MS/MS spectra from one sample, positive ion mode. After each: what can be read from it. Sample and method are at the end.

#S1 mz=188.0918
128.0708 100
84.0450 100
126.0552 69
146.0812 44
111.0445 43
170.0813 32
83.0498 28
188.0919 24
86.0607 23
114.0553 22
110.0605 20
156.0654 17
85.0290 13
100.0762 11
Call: Ion formula C8H14NO4+; adduct and structure open. Likely class: Organooxygen compounds. May be an in-source fragment. Estimated probability 1.00. Eluted at 66 s.
Assigned peaks: 188.0919 C8H14NO4+ (precursor); 170.0813 C8H12NO3+ (loss of H2O); 156.0654 C7H10NO3+ (loss of CH4O); 146.0812 C6H12NO3+ (loss of C2H2O); 128.0708 C6H10NO2+ (loss of C2H4O2); 126.0552 C6H8NO2+ (loss of C2H6O2); 114.0553 C5H8NO2+ (loss of C3H6O2); 111.0445 C6H7O2+ (loss of C2H7NO2); 110.0605 C6H8NO+ (loss of C2H6O3); 100.0762 C5H10NO+ (loss of C3H4O3); 86.0607 C4H8NO+; 85.0290 C4H5O2+; 84.0450 C4H6NO+; 83.0498 C5H7O+

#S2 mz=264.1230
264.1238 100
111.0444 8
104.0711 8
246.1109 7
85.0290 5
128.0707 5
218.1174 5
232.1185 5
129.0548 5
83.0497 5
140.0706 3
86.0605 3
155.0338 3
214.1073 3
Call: Ion formula C14H18NO4+; adduct and structure open. Estimated probability 1.00. Eluted at 66 s.
Assigned peaks: 264.1238 C14H18NO4+ (precursor); 218.1174 C13H16NO2+ (loss of CH2O2); 214.1073 C10H16NO4+ (loss of C4H2); 155.0338 C7H7O4+; 140.0706 C7H10NO2+; 129.0548 C6H9O3+; 128.0707 C6H10NO2+; 111.0444 C6H7O2+; 104.0711 C4H10NO2+; 86.0605 C4H8NO+; 85.0290 C4H5O2+; 83.0497 C5H7O+

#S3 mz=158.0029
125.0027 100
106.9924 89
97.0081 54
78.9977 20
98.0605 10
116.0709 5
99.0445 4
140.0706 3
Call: Not annotated. Eluted at 67 s.

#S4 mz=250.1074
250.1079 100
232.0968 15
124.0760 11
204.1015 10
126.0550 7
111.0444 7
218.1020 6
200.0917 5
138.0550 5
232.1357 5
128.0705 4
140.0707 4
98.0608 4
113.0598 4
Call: Ion formula C13H16NO4+; adduct and structure open. Estimated probability 0.99. Eluted at 67 s.
Assigned peaks: 250.1079 C13H16NO4+ (precursor); 232.0968 C13H14NO3+ (loss of H2O); 200.0917 C9H14NO4+ (loss of C4H2); 140.0707 C7H10NO2+; 138.0550 C7H8NO2+; 128.0705 C6H10NO2+; 126.0550 C6H8NO2+; 124.0760 C7H10NO+; 113.0598 C6H9O2+; 111.0444 C6H7O2+; 98.0608 C5H8NO+

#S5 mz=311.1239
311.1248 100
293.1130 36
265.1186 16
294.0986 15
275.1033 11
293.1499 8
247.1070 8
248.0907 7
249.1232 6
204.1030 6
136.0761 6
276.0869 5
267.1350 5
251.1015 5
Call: Likely formula C14H18N2O6 ([M+H]+, ion C14H19N2O6+). Estimated probability 0.86. Eluted at 68 s.
Assigned peaks: 311.1248 C14H19N2O6+ (precursor); 294.0986 C14H16NO6+ (loss of NH3); 293.1130 C14H17N2O5+ (loss of H2O); 276.0869 C14H14NO5+ (loss of H2O + NH3); 275.1033 C14H15N2O4+ (loss of 2 H2O); 267.1350 C13H19N2O4+ (loss of CO2); 265.1186 C13H17N2O4+ (loss of CH2O2); 249.1232 C13H17N2O3+ (loss of CH2O3); 204.1030 C12H14NO2+; 136.0761 C8H10NO+

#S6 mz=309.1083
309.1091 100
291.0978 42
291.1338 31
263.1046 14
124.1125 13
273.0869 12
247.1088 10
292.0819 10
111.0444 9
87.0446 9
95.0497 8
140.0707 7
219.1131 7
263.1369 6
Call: Ion formula C14H17N2O6+; adduct and structure open. Estimated probability 0.99. Eluted at 69 s.
Possible structures for C14H16N2O6 [M+H]+ (probability): Indicaxanthin, O=C([O-])C1=CC(=CC=[N+]2CCCC2C(=O)O)CC(C(=O)O)N1, p=12%; not listed, p=88%
Assigned peaks: 309.1091 C14H17N2O6+ (precursor); 292.0819 C14H14NO6+ (loss of NH3); 291.0978 C14H15N2O5+ (loss of H2O); 273.0869 C14H13N2O4+ (loss of 2 H2O); 247.1088 C13H15N2O3+ (loss of CH2O3); 219.1131 C12H15N2O2+ (loss of C2H2O4); 140.0707 C7H10NO2+; 124.1125 C8H14N+; 111.0444 C6H7O2+; 95.0497 C6H7O+; 87.0446 C4H7O2+

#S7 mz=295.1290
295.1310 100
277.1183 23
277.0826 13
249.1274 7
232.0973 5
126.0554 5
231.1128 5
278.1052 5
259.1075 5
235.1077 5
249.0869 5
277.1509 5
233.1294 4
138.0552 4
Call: Ion formula C14H19N2O5+; adduct and structure open. Estimated probability 1.00. Eluted at 70 s.
Assigned peaks: 295.1310 C14H19N2O5+ (precursor); 277.1183 C14H17N2O4+ (loss of H2O); 259.1075 C14H15N2O3+ (loss of 2 H2O); 249.0869 C12H13N2O4+ (loss of C2H6O); 235.1077 C12H15N2O3+ (loss of C2H4O2); 233.1294 C13H17N2O2+ (loss of CH2O3); 232.0973 C13H14NO3+ (loss of CH5NO2); 231.1128 C13H15N2O2+ (loss of CH2O2 + H2O); 138.0552 C7H8NO2+; 126.0554 C6H8NO2+

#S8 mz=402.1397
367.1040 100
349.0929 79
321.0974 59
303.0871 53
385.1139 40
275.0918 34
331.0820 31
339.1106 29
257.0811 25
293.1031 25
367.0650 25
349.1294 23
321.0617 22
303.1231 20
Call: Likely formula C17H20O10 ([M+NH4]+, ion C17H24NO10+). Estimated probability 0.96. Eluted at 71 s.
Assigned peaks: 385.1139 C17H21O10+ (loss of NH3); 367.1040 C17H19O9+ (loss of H2O + NH3); 349.0929 C17H17O8+ (loss of 2 H2O + NH3); 331.0820 C17H15O7+ (loss of H9NO3); 321.0974 C16H17O7+ (loss of CH7NO3); 321.0617 C15H13O8+ (loss of C2H11NO2); 303.0871 C16H15O6+ (loss of CH9NO4); 293.1031 C15H17O6+; 275.0918 C15H15O5+; 257.0811 C15H13O4+

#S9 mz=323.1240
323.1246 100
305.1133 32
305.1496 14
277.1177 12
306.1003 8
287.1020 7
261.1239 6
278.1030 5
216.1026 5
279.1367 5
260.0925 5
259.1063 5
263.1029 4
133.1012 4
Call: Ion formula C15H19N2O6+; adduct and structure open. Estimated probability 0.99. Eluted at 71 s.
Assigned peaks: 323.1246 C15H19N2O6+ (precursor); 305.1133 C15H17N2O5+ (loss of H2O); 278.1030 C14H16NO5+ (loss of CH3NO); 263.1029 C13H15N2O4+ (loss of C2H4O2); 261.1239 C14H17N2O3+ (loss of CH2O3); 260.0925 C14H14NO4+ (loss of CH5NO2); 259.1063 C11H17NO6+•; 216.1026 C13H14NO2+; 133.1012 C10H13+

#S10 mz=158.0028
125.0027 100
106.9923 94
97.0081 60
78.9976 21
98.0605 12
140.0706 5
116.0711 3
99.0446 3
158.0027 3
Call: Unknown. Eluted at 72 s.

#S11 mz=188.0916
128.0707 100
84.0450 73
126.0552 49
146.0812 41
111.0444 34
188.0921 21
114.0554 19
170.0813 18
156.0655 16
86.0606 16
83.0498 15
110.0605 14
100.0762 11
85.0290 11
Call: Ion formula C8H14NO4+; adduct and structure open. Likely class: Organooxygen compounds. Estimated probability 1.00. Eluted at 73 s.
Assigned peaks: 188.0921 C8H14NO4+ (precursor); 170.0813 C8H12NO3+ (loss of H2O); 156.0655 C7H10NO3+ (loss of CH4O); 146.0812 C6H12NO3+ (loss of C2H2O); 128.0707 C6H10NO2+ (loss of C2H4O2); 126.0552 C6H8NO2+ (loss of C2H6O2); 114.0554 C5H8NO2+ (loss of C3H6O2); 111.0444 C6H7O2+ (loss of C2H7NO2); 110.0605 C6H8NO+ (loss of C2H6O3); 100.0762 C5H10NO+ (loss of C3H4O3); 86.0606 C4H8NO+; 85.0290 C4H5O2+; 84.0450 C4H6NO+; 83.0498 C5H7O+

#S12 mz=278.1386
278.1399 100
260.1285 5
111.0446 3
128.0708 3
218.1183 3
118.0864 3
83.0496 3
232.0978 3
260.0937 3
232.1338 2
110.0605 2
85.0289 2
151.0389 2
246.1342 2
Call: Ion formula C15H20NO4+; adduct and structure open. Estimated probability 0.99. Eluted at 74 s.
Assigned peaks: 278.1399 C15H20NO4+ (precursor); 260.1285 C15H18NO3+ (loss of H2O); 232.1338 C14H18NO2+ (loss of CH2O2); 232.0978 C13H14NO3+ (loss of C2H6O); 218.1183 C13H16NO2+ (loss of C2H4O2); 151.0389 C8H7O3+; 128.0708 C6H10NO2+; 118.0864 C5H12NO2+; 111.0446 C6H7O2+; 110.0605 C6H8NO+; 85.0289 C4H5O2+; 83.0496 C5H7O+

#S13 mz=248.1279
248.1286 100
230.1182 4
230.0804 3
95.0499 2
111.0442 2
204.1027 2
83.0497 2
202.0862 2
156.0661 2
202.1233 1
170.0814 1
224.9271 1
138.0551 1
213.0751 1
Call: Ion formula C14H18NO3+; adduct and structure open. Estimated probability 0.99. Eluted at 77 s.
Assigned peaks: 248.1286 C14H18NO3+ (precursor); 230.1182 C14H16NO2+ (loss of H2O); 204.1027 C12H14NO2+ (loss of C2H4O); 202.1233 C13H16NO+ (loss of CH2O2); 202.0862 C12H12NO2+ (loss of C2H6O); 170.0814 C8H12NO3+ (loss of C6H6); 156.0661 C7H10NO3+ (loss of C7H8); 138.0551 C7H8NO2+; 111.0442 C6H7O2+; 95.0499 C6H7O+; 83.0497 C5H7O+

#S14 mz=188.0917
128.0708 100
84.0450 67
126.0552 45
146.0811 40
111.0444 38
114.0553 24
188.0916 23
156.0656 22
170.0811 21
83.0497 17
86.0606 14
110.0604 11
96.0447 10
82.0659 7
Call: Ion formula C8H14NO4+; adduct and structure open. Likely class: Organooxygen compounds. Estimated probability 1.00. Eluted at 80 s.
Assigned peaks: 188.0916 C8H14NO4+ (precursor); 170.0811 C8H12NO3+ (loss of H2O); 156.0656 C7H10NO3+ (loss of CH4O); 146.0811 C6H12NO3+ (loss of C2H2O); 128.0708 C6H10NO2+ (loss of C2H4O2); 126.0552 C6H8NO2+ (loss of C2H6O2); 114.0553 C5H8NO2+ (loss of C3H6O2); 111.0444 C6H7O2+ (loss of C2H7NO2); 110.0604 C6H8NO+ (loss of C2H6O3); 96.0447 C5H6NO+ (loss of C3H8O3); 86.0606 C4H8NO+; 84.0450 C4H6NO+; 83.0497 C5H7O+; 82.0659 C5H8N+

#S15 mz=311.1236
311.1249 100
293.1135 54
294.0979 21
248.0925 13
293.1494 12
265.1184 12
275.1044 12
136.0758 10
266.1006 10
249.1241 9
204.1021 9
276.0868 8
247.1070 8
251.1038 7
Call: Likely formula C14H18N2O6 ([M+H]+, ion C14H19N2O6+). Estimated probability 0.85. Eluted at 82 s.
Assigned peaks: 311.1249 C14H19N2O6+ (precursor); 294.0979 C14H16NO6+ (loss of NH3); 293.1135 C14H17N2O5+ (loss of H2O); 276.0868 C14H14NO5+ (loss of H2O + NH3); 275.1044 C14H15N2O4+ (loss of 2 H2O); 265.1184 C13H17N2O4+ (loss of CH2O2); 251.1038 C12H15N2O4+ (loss of C2H4O2); 249.1241 C13H17N2O3+ (loss of CH2O3); 248.0925 C13H14NO4+ (loss of CH5NO2); 204.1021 C12H14NO2+; 136.0758 C8H10NO+

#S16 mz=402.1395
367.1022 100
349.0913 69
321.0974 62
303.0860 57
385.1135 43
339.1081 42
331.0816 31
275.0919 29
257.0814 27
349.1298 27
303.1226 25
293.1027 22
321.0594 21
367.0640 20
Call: Likely formula C17H20O10 ([M+NH4]+, ion C17H24NO10+). Estimated probability 0.97. Eluted at 83 s.
Assigned peaks: 385.1135 C17H21O10+ (loss of NH3); 367.1022 C17H19O9+ (loss of H2O + NH3); 339.1081 C16H19O8+ (loss of CH5NO2); 331.0816 C17H15O7+ (loss of H9NO3); 321.0974 C16H17O7+ (loss of CH7NO3); 303.0860 C16H15O6+ (loss of CH9NO4); 293.1027 C15H17O6+; 275.0919 C15H15O5+; 257.0814 C15H13O4+

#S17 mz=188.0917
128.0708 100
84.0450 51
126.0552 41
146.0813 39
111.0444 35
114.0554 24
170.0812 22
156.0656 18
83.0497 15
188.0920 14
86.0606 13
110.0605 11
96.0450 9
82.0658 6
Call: Ion formula C8H14NO4+; adduct and structure open. Likely class: Organooxygen compounds. Estimated probability 1.00. Eluted at 86 s.
Assigned peaks: 188.0920 C8H14NO4+ (precursor); 170.0812 C8H12NO3+ (loss of H2O); 156.0656 C7H10NO3+ (loss of CH4O); 146.0813 C6H12NO3+ (loss of C2H2O); 128.0708 C6H10NO2+ (loss of C2H4O2); 126.0552 C6H8NO2+ (loss of C2H6O2); 114.0554 C5H8NO2+ (loss of C3H6O2); 111.0444 C6H7O2+ (loss of C2H7NO2); 110.0605 C6H8NO+ (loss of C2H6O3); 96.0450 C5H6NO+ (loss of C3H8O3); 86.0606 C4H8NO+; 84.0450 C4H6NO+; 83.0497 C5H7O+; 82.0658 C5H8N+

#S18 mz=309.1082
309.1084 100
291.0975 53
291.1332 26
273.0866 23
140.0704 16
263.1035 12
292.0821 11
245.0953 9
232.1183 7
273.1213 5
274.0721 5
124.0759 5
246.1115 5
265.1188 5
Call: Ion formula C14H17N2O6+; adduct and structure open. Estimated probability 1.00. Eluted at 86 s.
Assigned peaks: 309.1084 C14H17N2O6+ (precursor); 292.0821 C14H14NO6+ (loss of NH3); 291.0975 C14H15N2O5+ (loss of H2O); 274.0721 C14H12NO5+ (loss of H2O + NH3); 265.1188 C13H17N2O4+ (loss of CO2); 263.1035 C13H15N2O4+ (loss of CH2O2); 140.0704 C7H10NO2+; 124.0759 C7H10NO+

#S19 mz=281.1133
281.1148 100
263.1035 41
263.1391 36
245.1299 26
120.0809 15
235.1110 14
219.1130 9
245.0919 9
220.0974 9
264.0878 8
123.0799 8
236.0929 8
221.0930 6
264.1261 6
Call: Ion formula C13H17N2O5+; adduct and structure open. Estimated probability 0.99. Eluted at 87 s.
Assigned peaks: 281.1148 C13H17N2O5+ (precursor); 264.0878 C13H14NO5+ (loss of NH3); 263.1035 C13H15N2O4+ (loss of H2O); 245.0919 C13H13N2O3+ (loss of 2 H2O); 236.0929 C12H14NO4+ (loss of CH3NO); 221.0930 C11H13N2O3+ (loss of C2H4O2); 220.0974 C12H14NO3+ (loss of CH3NO2); 219.1130 C12H15N2O2+ (loss of CH2O3); 123.0799 C8H11O+; 120.0809 C8H10N+

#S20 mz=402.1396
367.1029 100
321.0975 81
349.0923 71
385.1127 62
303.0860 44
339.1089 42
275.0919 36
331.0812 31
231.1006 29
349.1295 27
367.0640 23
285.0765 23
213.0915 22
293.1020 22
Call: Likely formula C17H20O10 ([M+NH4]+, ion C17H24NO10+). Estimated probability 0.98. Eluted at 91 s.
Assigned peaks: 385.1127 C17H21O10+ (loss of NH3); 367.1029 C17H19O9+ (loss of H2O + NH3); 349.0923 C17H17O8+ (loss of 2 H2O + NH3); 339.1089 C16H19O8+ (loss of CH5NO2); 331.0812 C17H15O7+ (loss of H9NO3); 321.0975 C16H17O7+ (loss of CH7NO3); 303.0860 C16H15O6+ (loss of CH9NO4); 293.1020 C15H17O6+; 285.0765 C16H13O5+; 275.0919 C15H15O5+; 213.0915 C14H13O2+

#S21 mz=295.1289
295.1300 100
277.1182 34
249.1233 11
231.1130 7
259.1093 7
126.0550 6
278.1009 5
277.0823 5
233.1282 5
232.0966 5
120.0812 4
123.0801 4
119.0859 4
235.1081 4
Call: Ion formula C14H19N2O5+; adduct and structure open. Estimated probability 1.00. Eluted at 93 s.
Assigned peaks: 295.1300 C14H19N2O5+ (precursor); 277.1182 C14H17N2O4+ (loss of H2O); 259.1093 C14H15N2O3+ (loss of 2 H2O); 249.1233 C13H17N2O3+ (loss of CH2O2); 235.1081 C12H15N2O3+ (loss of C2H4O2); 233.1282 C13H17N2O2+ (loss of CH2O3); 232.0966 C13H14NO3+ (loss of CH5NO2); 231.1130 C13H15N2O2+ (loss of CH2O2 + H2O); 126.0550 C6H8NO2+; 123.0801 C8H11O+; 120.0812 C8H10N+; 119.0859 C9H11+

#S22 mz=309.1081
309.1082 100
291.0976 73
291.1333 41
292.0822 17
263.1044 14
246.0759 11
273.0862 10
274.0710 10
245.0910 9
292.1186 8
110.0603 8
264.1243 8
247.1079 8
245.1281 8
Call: Ion formula C14H17N2O6+; adduct and structure open. Estimated probability 1.00. Eluted at 93 s.
Assigned peaks: 309.1082 C14H17N2O6+ (precursor); 292.0822 C14H14NO6+ (loss of NH3); 291.0976 C14H15N2O5+ (loss of H2O); 274.0710 C14H12NO5+ (loss of H2O + NH3); 263.1044 C13H15N2O4+ (loss of CH2O2); 247.1079 C13H15N2O3+ (loss of CH2O3); 246.0759 C13H12NO4+ (loss of CH5NO2); 245.0910 C10H15NO6+•; 110.0603 C6H8NO+

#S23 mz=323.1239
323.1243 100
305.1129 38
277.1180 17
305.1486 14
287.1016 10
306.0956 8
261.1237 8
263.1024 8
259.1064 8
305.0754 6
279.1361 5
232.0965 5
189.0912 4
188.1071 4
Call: Ion formula C15H19N2O6+; adduct and structure open. Estimated probability 0.99. Eluted at 94 s.
Assigned peaks: 323.1243 C15H19N2O6+ (precursor); 305.1129 C15H17N2O5+ (loss of H2O); 277.1180 C14H17N2O4+ (loss of CH2O2); 263.1024 C13H15N2O4+ (loss of C2H4O2); 261.1237 C14H17N2O3+ (loss of CH2O3); 259.1064 C11H17NO6+•; 189.0912 C12H13O2+; 188.1071 C12H14NO+

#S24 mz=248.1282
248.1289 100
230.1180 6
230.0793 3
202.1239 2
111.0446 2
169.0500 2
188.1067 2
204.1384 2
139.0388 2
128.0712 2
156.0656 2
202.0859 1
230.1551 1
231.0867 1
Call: Ion formula C14H18NO3+; adduct and structure open. Estimated probability 0.99. Eluted at 95 s.
Assigned peaks: 248.1289 C14H18NO3+ (precursor); 230.1180 C14H16NO2+ (loss of H2O); 204.1384 C13H18NO+ (loss of CO2); 202.1239 C13H16NO+ (loss of CH2O2); 202.0859 C12H12NO2+ (loss of C2H6O); 188.1067 C12H14NO+ (loss of C2H4O2); 156.0656 C7H10NO3+ (loss of C7H8); 139.0388 C7H7O3+; 128.0712 C6H10NO2+; 111.0446 C6H7O2+

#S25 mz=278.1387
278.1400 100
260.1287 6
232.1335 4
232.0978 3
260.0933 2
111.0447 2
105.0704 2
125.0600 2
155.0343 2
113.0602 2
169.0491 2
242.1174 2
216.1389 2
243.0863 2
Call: Ion formula C15H20NO4+; adduct and structure open. Estimated probability 0.99. Eluted at 98 s.
Assigned peaks: 278.1400 C15H20NO4+ (precursor); 260.1287 C15H18NO3+ (loss of H2O); 242.1174 C15H16NO2+ (loss of 2 H2O); 232.1335 C14H18NO2+ (loss of CH2O2); 232.0978 C13H14NO3+ (loss of C2H6O); 216.1389 C14H18NO+ (loss of CH2O3); 169.0491 C8H9O4+; 155.0343 C7H7O4+; 125.0600 C7H9O2+; 113.0602 C6H9O2+; 111.0447 C6H7O2+; 105.0704 C8H9+

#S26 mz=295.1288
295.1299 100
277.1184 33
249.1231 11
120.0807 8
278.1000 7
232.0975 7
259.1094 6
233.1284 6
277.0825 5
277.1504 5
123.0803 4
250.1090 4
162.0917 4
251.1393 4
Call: Ion formula C14H19N2O5+; adduct and structure open. Estimated probability 1.00. Eluted at 98 s.
Assigned peaks: 295.1299 C14H19N2O5+ (precursor); 277.1184 C14H17N2O4+ (loss of H2O); 259.1094 C14H15N2O3+ (loss of 2 H2O); 251.1393 C13H19N2O3+ (loss of CO2); 250.1090 C13H16NO4+ (loss of CH3NO); 249.1231 C13H17N2O3+ (loss of CH2O2); 233.1284 C13H17N2O2+ (loss of CH2O3); 232.0975 C13H14NO3+ (loss of CH5NO2); 162.0917 C10H12NO+; 123.0803 C8H11O+; 120.0807 C8H10N+

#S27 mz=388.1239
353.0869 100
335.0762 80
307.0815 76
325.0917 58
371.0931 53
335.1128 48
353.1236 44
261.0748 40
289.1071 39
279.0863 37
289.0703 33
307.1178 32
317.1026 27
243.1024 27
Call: Likely formula C16H18O10 ([M+NH4]+, ion C16H22NO10+). Estimated probability 0.93. Eluted at 99 s.
Assigned peaks: 353.0869 C16H17O9+ (loss of H2O + NH3); 335.0762 C16H15O8+ (loss of 2 H2O + NH3); 325.0917 C15H17O8+ (loss of CH5NO2); 307.0815 C15H15O7+ (loss of CH7NO3); 289.0703 C15H13O6+ (loss of CH9NO4); 279.0863 C14H15O6+; 243.1024 C15H15O3+

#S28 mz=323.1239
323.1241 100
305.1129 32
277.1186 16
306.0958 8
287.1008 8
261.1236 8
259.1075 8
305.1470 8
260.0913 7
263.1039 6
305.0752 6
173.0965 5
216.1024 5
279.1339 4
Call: Ion formula C15H19N2O6+; adduct and structure open. Estimated probability 0.99. Eluted at 100 s.
Assigned peaks: 323.1241 C15H19N2O6+ (precursor); 305.1129 C15H17N2O5+ (loss of H2O); 279.1339 C14H19N2O4+ (loss of CO2); 277.1186 C14H17N2O4+ (loss of CH2O2); 263.1039 C13H15N2O4+ (loss of C2H4O2); 261.1236 C14H17N2O3+ (loss of CH2O3); 259.1075 C14H15N2O3+ (loss of CH2O2 + H2O); 216.1024 C13H14NO2+; 173.0965 C12H13O+

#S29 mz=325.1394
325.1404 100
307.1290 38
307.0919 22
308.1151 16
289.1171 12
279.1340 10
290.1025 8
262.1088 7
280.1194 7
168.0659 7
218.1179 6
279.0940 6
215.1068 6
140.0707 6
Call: Ion formula C15H21N2O6+; adduct and structure open. Estimated probability 0.99. Eluted at 100 s.
Assigned peaks: 325.1404 C15H21N2O6+ (precursor); 308.1151 C15H18NO6+ (loss of NH3); 307.1290 C15H19N2O5+ (loss of H2O); 290.1025 C15H16NO5+ (loss of H2O + NH3); 280.1194 C14H18NO5+ (loss of CH3NO); 279.1340 C14H19N2O4+ (loss of CH2O2); 262.1088 C14H16NO4+ (loss of CH5NO2); 218.1179 C13H16NO2+; 215.1068 C14H15O2+; 168.0659 C8H10NO3+; 140.0707 C7H10NO2+

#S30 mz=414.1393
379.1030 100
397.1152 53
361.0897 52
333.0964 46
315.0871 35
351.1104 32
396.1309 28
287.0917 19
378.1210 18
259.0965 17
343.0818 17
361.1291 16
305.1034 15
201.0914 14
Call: Ion formula C18H24NO10+; adduct and structure open. Estimated probability 0.96. Eluted at 100 s.
Assigned peaks: 397.1152 C18H21O10+ (loss of NH3); 396.1309 C18H22NO9+ (loss of H2O); 379.1030 C18H19O9+ (loss of H2O + NH3); 378.1210 C18H20NO8+ (loss of 2 H2O); 343.0818 C18H15O7+ (loss of H9NO3); 315.0871 C17H15O6+ (loss of CH9NO4); 305.1034 C16H17O6+; 287.0917 C16H15O5+; 259.0965 C15H15O4+; 201.0914 C13H13O2+

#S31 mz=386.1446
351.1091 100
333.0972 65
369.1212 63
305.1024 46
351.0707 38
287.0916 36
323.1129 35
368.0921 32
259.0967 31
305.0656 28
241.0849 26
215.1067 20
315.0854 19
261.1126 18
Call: Likely formula C17H20O9 ([M+NH4]+, ion C17H24NO9+). Estimated probability 0.94. Eluted at 101 s.
Assigned peaks: 351.1091 C17H19O8+ (loss of H2O + NH3); 333.0972 C17H17O7+ (loss of 2 H2O + NH3); 323.1129 C16H19O7+ (loss of CH5NO2); 305.1024 C16H17O6+ (loss of CH7NO3); 305.0656 C15H13O7+ (loss of C2H11NO2); 287.0916 C16H15O5+ (loss of CH9NO4); 261.1126 C15H17O4+; 259.0967 C15H15O4+; 215.1067 C14H15O2+

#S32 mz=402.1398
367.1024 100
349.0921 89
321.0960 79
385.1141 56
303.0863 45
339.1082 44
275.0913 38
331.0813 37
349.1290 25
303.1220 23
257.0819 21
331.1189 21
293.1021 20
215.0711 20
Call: Likely formula C17H20O10 ([M+NH4]+, ion C17H24NO10+). Estimated probability 0.98. Eluted at 103 s.
Assigned peaks: 385.1141 C17H21O10+ (loss of NH3); 367.1024 C17H19O9+ (loss of H2O + NH3); 349.0921 C17H17O8+ (loss of 2 H2O + NH3); 339.1082 C16H19O8+ (loss of CH5NO2); 331.0813 C17H15O7+ (loss of H9NO3); 303.0863 C16H15O6+ (loss of CH9NO4); 293.1021 C15H17O6+; 275.0913 C15H15O5+; 257.0819 C15H13O4+; 215.0711 C13H11O3+

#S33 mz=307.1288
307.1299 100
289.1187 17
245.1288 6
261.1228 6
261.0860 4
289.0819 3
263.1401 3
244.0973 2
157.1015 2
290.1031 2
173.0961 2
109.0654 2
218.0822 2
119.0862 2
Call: Ion formula C15H19N2O5+; adduct and structure open. Estimated probability 1.00. Eluted at 104 s.
Assigned peaks: 307.1299 C15H19N2O5+ (precursor); 290.1031 C15H16NO5+ (loss of NH3); 289.1187 C15H17N2O4+ (loss of H2O); 263.1401 C14H19N2O3+ (loss of CO2); 245.1288 C14H17N2O2+ (loss of CH2O3); 244.0973 C14H14NO3+ (loss of CH5NO2); 218.0822 C12H12NO3+ (loss of C3H7NO2); 173.0961 C12H13O+; 157.1015 C12H13+; 119.0862 C9H11+; 109.0654 C7H9O+

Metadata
Source given for the study: environmental samples
Acquired on: Q Exactive
Preparation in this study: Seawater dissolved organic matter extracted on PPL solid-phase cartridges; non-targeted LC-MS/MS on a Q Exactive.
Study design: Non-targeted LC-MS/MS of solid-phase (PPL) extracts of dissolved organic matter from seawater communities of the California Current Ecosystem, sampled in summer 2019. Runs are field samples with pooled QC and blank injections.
Extract: PPL solid-phase extraction
Setting: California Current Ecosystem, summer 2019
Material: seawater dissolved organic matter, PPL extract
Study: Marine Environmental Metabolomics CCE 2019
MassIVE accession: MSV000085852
